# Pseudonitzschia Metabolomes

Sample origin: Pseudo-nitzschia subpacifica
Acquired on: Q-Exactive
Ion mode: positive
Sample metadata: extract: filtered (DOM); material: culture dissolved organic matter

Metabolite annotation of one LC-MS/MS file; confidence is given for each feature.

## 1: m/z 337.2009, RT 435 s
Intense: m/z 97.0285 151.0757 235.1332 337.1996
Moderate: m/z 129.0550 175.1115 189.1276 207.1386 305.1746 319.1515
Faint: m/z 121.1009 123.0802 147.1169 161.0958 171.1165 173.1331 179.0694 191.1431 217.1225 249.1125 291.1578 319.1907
The ion is C19H29O5+. Confidence 1.00.

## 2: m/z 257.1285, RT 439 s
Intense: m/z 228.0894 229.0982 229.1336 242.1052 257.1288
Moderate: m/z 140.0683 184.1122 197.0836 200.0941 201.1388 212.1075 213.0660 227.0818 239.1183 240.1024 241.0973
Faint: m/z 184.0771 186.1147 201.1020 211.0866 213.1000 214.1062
The ion is C15H17N2O2+. Confidence 1.00.

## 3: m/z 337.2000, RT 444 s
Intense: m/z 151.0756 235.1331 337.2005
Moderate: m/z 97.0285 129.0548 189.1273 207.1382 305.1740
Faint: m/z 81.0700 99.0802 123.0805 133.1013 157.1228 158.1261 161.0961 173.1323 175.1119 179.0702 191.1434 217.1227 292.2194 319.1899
Likely formula C19H28O5 ([M+H]+, ion C19H29O5+). Confidence 0.83.

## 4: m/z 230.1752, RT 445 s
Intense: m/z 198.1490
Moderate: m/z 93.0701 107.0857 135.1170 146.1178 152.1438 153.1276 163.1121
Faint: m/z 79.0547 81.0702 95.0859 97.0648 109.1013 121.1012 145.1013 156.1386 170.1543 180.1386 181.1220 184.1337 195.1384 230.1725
Likely formula C12H23NO3 ([M+H]+, ion C12H24NO3+). Likely class: Fatty Acyls. Confidence 1.00.

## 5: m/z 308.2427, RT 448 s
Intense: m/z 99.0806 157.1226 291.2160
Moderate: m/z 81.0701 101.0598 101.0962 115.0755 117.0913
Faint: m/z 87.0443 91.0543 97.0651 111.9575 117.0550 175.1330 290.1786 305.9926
Likely formula C15H30O5 ([M+NH4]+, ion C15H34NO5+). Confidence 0.92.

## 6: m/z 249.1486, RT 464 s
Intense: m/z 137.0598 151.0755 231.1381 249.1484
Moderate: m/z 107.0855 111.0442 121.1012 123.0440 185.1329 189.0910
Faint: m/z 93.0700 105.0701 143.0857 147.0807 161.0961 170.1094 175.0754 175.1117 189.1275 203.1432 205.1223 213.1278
Likely formula C15H20O3 ([M+H]+, ion C15H21O3+). Confidence 0.97.

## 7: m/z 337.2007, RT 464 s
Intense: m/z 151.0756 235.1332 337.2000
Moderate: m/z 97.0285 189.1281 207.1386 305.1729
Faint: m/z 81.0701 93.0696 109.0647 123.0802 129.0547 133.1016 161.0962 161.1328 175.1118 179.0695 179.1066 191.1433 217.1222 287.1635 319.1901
Likely formula C19H28O5 ([M+H]+, ion C19H29O5+). Confidence 0.82.

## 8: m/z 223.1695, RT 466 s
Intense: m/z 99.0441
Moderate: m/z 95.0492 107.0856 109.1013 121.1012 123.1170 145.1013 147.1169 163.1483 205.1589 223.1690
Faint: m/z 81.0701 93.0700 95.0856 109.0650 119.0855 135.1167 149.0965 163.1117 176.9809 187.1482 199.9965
The ion is C14H23O2+. Confidence 1.00.

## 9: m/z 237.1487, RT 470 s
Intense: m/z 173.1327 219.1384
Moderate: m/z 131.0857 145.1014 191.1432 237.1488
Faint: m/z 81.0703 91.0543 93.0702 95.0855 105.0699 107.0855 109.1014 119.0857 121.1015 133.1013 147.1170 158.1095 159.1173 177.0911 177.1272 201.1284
Likely formula C14H20O3 ([M+H]+, ion C14H21O3+). Confidence 0.97.

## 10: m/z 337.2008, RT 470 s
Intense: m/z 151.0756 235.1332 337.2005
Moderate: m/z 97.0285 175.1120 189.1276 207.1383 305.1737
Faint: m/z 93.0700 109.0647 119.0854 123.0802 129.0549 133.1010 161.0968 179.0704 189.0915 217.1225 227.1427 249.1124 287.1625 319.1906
Likely formula C19H28O5 ([M+H]+, ion C19H29O5+). Confidence 0.83.

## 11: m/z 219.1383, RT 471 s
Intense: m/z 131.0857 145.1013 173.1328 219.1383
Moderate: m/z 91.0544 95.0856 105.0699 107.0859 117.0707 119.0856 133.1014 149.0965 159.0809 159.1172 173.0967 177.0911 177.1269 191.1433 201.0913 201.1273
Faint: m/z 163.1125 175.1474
The ion is C14H19O2+. Confidence 1.00.

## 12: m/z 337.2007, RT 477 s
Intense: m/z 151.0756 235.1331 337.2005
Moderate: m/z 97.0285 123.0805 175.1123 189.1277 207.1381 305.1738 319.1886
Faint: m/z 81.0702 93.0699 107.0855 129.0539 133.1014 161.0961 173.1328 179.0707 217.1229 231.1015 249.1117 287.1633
Likely formula C19H28O5 ([M+H]+, ion C19H29O5+). Confidence 0.82.

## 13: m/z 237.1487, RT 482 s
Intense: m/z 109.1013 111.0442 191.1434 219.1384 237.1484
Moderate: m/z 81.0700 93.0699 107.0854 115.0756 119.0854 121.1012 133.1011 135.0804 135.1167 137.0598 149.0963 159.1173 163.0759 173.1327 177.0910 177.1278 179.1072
The ion is C14H21O3+. Confidence 1.00.

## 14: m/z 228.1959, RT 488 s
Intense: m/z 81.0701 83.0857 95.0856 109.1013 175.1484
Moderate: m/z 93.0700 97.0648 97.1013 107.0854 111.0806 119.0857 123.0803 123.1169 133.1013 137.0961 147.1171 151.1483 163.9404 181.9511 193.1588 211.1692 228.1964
The ion is C13H26NO2+. Likely class: Fatty Acyls. Confidence 1.00.

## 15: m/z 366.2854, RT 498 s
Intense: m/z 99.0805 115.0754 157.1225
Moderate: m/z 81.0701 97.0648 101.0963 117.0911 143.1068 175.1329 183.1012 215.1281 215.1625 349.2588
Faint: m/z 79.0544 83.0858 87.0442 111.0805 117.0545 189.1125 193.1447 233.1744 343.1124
Likely formula C18H36O6 ([M+NH4]+, ion C18H40NO6+). Confidence 0.85.
Structure candidates for C18H36O6 [M+NH4]+, most likely first: 1,5,9,13,17,21-hexaoxacyclotetracosane, C1COCCCOCCCOCCCOCCCOCCCOC1: 0.29; CC1COC(C)COC(C)COC(C)COC(C)COC(C)CO1: 0.09; not listed: 0.62

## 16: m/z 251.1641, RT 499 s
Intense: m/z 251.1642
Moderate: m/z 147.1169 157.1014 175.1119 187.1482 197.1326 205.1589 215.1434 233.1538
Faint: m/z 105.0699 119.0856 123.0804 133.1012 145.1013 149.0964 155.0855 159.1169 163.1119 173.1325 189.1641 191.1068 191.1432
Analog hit: parthenolide | C=C1C(=O)OC2C1CCC(C)=CCCC1(C)OC21 | [M+H]+ | delta +2.0157 | +H2. That gives C15H22O3 ([M+H]+). The link is tentative.

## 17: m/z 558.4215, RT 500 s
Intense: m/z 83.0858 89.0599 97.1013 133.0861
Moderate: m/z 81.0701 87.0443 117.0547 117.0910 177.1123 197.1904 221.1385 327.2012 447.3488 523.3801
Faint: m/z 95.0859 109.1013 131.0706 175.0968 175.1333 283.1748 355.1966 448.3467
Likely formula C27H56O10 ([M+NH4]+, ion C27H60NO10+). Likely class: Organooxygen compounds. Confidence 0.92.
Structure candidates for C27H56O10 [M+NH4]+, most likely first: OCCCCCCCCCCCOCCOCCOCCOCCOCCOCCOCCOCCO (in silico): 0.09; CCCCCCCCCC(O)COCCOCCOCCOCCOCCOCCOCCOCCO: 0.06; not listed: 0.85

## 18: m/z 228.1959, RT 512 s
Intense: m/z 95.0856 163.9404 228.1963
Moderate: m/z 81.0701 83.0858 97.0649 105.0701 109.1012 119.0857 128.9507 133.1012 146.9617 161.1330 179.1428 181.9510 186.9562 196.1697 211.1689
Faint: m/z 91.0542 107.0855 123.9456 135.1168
Likely formula C13H25NO2 ([M+H]+, ion C13H26NO2+). Confidence 0.93.

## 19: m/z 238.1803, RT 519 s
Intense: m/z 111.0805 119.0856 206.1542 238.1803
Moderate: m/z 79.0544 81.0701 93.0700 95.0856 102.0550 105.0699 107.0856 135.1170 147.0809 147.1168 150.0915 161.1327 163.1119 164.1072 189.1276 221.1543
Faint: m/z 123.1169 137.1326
The ion is C14H24NO2+. Confidence 0.95.

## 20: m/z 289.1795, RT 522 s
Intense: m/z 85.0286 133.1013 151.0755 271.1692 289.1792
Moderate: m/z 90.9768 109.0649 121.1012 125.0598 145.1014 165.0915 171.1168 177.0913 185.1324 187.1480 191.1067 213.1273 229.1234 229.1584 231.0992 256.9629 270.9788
The ion is C18H25O3+. Confidence 1.00.
